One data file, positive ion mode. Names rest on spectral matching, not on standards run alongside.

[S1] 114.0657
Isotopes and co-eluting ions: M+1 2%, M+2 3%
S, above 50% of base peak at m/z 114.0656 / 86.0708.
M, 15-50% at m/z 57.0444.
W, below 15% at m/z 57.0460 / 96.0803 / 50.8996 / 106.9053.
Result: Ion C4H8N3O+, likely [M+H]+ of C4H7N3O; structure open. Estimated probability 0.90. Elutes at 5.3 min. Energy setting: 35.
Ranked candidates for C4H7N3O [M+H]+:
Creatinine, CN1CC(=O)NC1=N (0.10)
other (0.90)
Peak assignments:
57.0444 = C2H5N2+ loss of C2H3NO
86.0708 = C3H8N3+ loss of CO
114.0656 = C4H8N3O+ (precursor)

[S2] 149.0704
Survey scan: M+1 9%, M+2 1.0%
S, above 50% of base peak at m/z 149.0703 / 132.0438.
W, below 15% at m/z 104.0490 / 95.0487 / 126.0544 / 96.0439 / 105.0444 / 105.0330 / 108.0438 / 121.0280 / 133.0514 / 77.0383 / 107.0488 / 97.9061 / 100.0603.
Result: Ion C8H9N2O+, likely [M+H]+ of C8H8N2O; structure open. Estimated probability 0.95. Elutes at 5.3 min. Energy setting: 35.
Peak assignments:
95.0487 = C6H7O+ loss of C2H2N2
104.0490 = C7H6N+ loss of CH3NO
132.0438 = C8H6NO+ loss of NH3
149.0703 = C8H9N2O+ (precursor)

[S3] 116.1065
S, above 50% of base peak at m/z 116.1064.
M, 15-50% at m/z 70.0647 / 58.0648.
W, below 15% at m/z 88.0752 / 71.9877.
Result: Composition C6H14NO+; not identified further. Estimated probability 1.00. Elutes at 5.5 min. Energy setting: 35.
Peak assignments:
58.0648 = C3H8N+ loss of C3H6O
70.0647 = C4H8N+ loss of C2H6O
88.0752 = C4H10NO+ loss of C2H4
116.1064 = C6H14NO+ (precursor)

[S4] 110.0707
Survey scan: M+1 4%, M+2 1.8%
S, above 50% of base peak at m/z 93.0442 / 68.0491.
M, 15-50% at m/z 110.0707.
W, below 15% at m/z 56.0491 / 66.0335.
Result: Ion C5H8N3+, likely [M+H]+ of C5H7N3; structure open. Estimated probability 0.99. Elutes at 5.6 min. Energy setting: 35.
Ranked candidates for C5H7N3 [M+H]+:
Brunfelsamidine (Pyrrole-3-carboxamidine), NC(N)=C1C=CN=C1 (0.15)
5-imino-4-methylpyrrol-2-amine, CC1=CC(N)=NC1=N (0.04)
pyrrole-1-carboximidamide, N=C(N)n1cccc1 (0.03)
other (0.78)
Peak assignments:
68.0491 = C4H6N+ loss of CH2N2
93.0442 = C5H5N2+ loss of NH3
110.0707 = C5H8N3+ (precursor)

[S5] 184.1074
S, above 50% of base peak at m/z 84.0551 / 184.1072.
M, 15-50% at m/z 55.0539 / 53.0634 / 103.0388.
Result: Ion C8H14N3O2+, likely [M+H]+ of C8H13N3O2; structure open. Estimated probability 0.92. Elutes at 5.6 min. Energy setting: 35.
Peak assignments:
55.0539 = C4H7+
84.0551 = C3H6N3+
184.1072 = C8H14N3O2+ (precursor)

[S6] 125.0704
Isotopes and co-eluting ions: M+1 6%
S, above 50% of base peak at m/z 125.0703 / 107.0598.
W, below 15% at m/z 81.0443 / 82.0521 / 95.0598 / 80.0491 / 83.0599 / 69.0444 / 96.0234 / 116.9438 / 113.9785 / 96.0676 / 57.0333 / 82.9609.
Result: Ion C6H9N2O+, likely [M+H]+ of C6H8N2O; structure open. Estimated probability 0.95. Elutes at 5.7 min. Energy setting: 35.
Ranked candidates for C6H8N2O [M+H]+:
6,7-dihydro-5H-pyrrolo[1,2-a]imidazol-6-ol, OC1Cc2nccn2C1 (0.27)
3-(1H-imidazol-5-yl)prop-1-en-1-ol, OC=CCc1cnc[nH]1 (0.08)
other (0.65)
Peak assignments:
80.0491 = C5H6N+ loss of CH3NO
81.0443 = C4H5N2+ loss of C2H4O
95.0598 = C5H7N2+ loss of CH2O
107.0598 = C6H7N2+ loss of H2O
125.0703 = C6H9N2O+ (precursor)

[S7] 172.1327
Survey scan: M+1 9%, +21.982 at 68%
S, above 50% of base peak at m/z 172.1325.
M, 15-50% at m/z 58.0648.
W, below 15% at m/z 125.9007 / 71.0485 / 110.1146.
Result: Composition C9H18NO2+; not identified further. Estimated probability 0.99. Elutes at 5.8 min. Energy setting: 35.
Peak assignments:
58.0648 = C3H8N+
71.0485 = C4H7O+
172.1325 = C9H18NO2+ (precursor)

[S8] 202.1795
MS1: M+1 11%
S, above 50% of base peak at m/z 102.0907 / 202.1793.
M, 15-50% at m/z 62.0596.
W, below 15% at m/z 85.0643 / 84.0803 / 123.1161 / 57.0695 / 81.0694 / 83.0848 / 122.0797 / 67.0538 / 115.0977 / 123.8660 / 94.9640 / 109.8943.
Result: [M+H]+ of 4-Hydroxy-1-(2-hydroxyethyl)-2,2,6,6-tetramethylpiperidine (C11H23NO2); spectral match. CC1(C)CC(O)CC(C)(C)N1CCO. Elutes at 5.8 min. Energy setting: 35.
Peak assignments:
57.0695 = C4H9+
62.0596 = C2H8NO+
67.0538 = C5H7+
81.0694 = C6H9+
83.0848 = C6H11+
84.0803 = C5H10N+ tetrahydropyridinium (piperidine type)
85.0643 = C5H9O+
102.0907 = C5H12NO+
123.1161 = C9H15+ loss of C2H9NO2
202.1793 = C11H24NO2+ (precursor)

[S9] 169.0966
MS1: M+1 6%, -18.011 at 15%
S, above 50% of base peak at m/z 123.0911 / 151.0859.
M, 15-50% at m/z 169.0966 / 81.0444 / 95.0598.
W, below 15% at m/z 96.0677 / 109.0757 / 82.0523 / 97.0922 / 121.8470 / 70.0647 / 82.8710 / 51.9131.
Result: Ion C8H13N2O2+, likely [M+H]+ of C8H12N2O2; structure open. Estimated probability 0.98. Elutes at 5.8 min. Energy setting: 35.
Ranked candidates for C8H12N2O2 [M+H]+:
4-(1-methylimidazol-4-yl)butanoic acid, Cn1cnc(CCCC(=O)O)c1 (0.17)
4-(1-methylimidazol-2-yl)butanoic acid, Cn1ccnc1CCCC(=O)O (0.09)
other (0.74)
Peak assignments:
70.0647 = C4H8N+ loss of C4H5NO2
81.0444 = C4H5N2+ loss of C4H8O2
95.0598 = C5H7N2+ loss of C3H6O2
109.0757 = C6H9N2+ loss of C2H4O2
123.0911 = C7H11N2+ loss of CH2O2
151.0859 = C8H11N2O+ loss of H2O
169.0966 = C8H13N2O2+ (precursor)

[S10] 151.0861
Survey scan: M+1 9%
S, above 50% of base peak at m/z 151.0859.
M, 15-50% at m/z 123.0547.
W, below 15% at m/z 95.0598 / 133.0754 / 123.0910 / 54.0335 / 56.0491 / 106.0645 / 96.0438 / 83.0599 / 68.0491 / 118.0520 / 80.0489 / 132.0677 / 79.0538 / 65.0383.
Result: Ion C8H11N2O+, likely [M+H]+ of C8H10N2O; structure open. Estimated probability 0.85. Elutes at 6.1 min. Energy setting: 35.
Ranked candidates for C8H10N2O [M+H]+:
7,8-Dihydro-3-methylpyrrolo[1,2-a]pyrimidin-2(6H)-one, Cc1cn2c(nc1=O)CCC2 (0.13)
other (0.87)
Peak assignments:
54.0335 = C3H4N+ loss of C5H7NO
56.0491 = C3H6N+ loss of C5H5NO
65.0383 = C5H5+ loss of C3H6N2O
68.0491 = C4H6N+ loss of C4H5NO
79.0538 = C6H7+ loss of C2H4N2O
80.0489 = C5H6N+ loss of C3H5NO
83.0599 = C4H7N2+ loss of C4H4O
95.0598 = C5H7N2+ loss of C3H4O
96.0438 = C5H6NO+ loss of C3H5N
106.0645 = C7H8N+ loss of CH3NO
123.0547 = C6H7N2O+ loss of C2H4
123.0910 = C7H11N2+ loss of CO
133.0754 = C8H9N2+ loss of H2O
151.0859 = C8H11N2O+ (precursor)

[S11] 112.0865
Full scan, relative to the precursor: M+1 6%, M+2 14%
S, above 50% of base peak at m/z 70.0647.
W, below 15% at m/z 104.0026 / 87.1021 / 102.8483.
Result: Composition C5H10N3+; not identified further. Estimated probability 1.00. Elutes at 6.2 min. Energy setting: 35.
Peak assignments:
70.0647 = C4H8N+ loss of CH2N2

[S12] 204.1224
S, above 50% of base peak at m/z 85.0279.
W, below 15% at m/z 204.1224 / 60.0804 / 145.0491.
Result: Composition C9H18NO4+; not identified further. Likely class: Carboxylic acids and derivatives. Estimated probability 1.00. Elutes at 6.3 min. Energy setting: 35.
Peak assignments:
60.0804 = C3H10N+
85.0279 = C4H5O2+
145.0491 = C6H9O4+ loss of C3H9N
204.1224 = C9H18NO4+ (precursor)

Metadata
Sample origin: Homo sapiens
MS platform: Obitrap ID-X Tribrid
Sample: decomposition stage: Skeletonised; material: tibial bone; time: 219 days post-mortem; method: HILIC, positive ESI, metabolomics; clinical group: deceased body donor
Study: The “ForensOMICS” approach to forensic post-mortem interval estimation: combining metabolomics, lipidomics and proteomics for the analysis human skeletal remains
